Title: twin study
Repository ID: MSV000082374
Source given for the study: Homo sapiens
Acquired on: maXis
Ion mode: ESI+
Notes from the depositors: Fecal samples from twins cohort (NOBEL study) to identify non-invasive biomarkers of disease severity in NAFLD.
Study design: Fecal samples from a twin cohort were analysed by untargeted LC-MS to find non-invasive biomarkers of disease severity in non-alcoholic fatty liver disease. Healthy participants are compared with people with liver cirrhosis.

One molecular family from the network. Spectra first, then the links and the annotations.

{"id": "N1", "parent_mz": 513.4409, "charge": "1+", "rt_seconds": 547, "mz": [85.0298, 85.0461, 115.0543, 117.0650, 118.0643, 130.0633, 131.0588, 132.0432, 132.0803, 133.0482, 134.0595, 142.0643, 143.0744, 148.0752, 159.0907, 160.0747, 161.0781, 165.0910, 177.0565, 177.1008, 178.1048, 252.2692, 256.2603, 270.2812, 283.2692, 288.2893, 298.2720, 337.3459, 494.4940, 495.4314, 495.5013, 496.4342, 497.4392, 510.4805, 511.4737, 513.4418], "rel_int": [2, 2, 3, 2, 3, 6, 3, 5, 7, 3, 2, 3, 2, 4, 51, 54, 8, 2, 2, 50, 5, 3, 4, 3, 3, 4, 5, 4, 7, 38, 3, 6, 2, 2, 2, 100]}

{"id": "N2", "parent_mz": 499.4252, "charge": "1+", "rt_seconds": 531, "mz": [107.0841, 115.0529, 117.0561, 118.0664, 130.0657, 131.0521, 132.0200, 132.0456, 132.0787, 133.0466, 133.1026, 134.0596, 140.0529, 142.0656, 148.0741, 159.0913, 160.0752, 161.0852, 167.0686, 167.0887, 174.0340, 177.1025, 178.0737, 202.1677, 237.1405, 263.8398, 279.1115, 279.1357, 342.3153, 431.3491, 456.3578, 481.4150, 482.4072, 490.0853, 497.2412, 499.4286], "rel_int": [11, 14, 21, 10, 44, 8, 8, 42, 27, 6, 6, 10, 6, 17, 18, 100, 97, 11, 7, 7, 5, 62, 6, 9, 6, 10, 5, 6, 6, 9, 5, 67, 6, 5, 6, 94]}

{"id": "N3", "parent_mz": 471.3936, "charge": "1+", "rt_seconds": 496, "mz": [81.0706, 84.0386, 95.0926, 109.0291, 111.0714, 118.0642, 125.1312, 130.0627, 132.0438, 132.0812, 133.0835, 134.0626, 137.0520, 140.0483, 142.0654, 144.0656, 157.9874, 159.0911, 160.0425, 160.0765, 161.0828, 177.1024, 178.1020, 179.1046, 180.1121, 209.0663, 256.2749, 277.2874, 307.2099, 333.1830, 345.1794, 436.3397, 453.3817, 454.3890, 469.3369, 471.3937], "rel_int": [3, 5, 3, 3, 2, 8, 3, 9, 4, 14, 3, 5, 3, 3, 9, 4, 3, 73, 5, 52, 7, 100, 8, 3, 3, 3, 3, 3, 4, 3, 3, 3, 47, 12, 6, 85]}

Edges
N1 vs N3: delta m/z 42.0473, +C3H6
N1 vs N2: delta m/z 14.0157, +CH2

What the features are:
N3: [M+H]+ of C30H50N2O2: N-arachinoyl-5-hydroxytryptamide, CCCCCCCCCCCCCCCCCCCC(=O)NCCc1c[nH]c2ccc(O)cc12, or an isomer much like it. (p = 0.91)
N1: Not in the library, but it fragments like FA 24:1 amide of serotonin offset by -12.0000 = -C. Ion C33H57N2O2+, neutral C33H56N2O2. The link is tentative.
N2: Formula C32H54N2O2, ion [M+H]+. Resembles N-behenoyl-5-hydroxytryptamide (CCCCCCCCCCCCCCCCCCCCCC(=O)NCCc1c[nH]c2ccc(O)cc12) but not peak for peak; possibly an isomer. Branching and double-bond position are not determined by this spectrum.
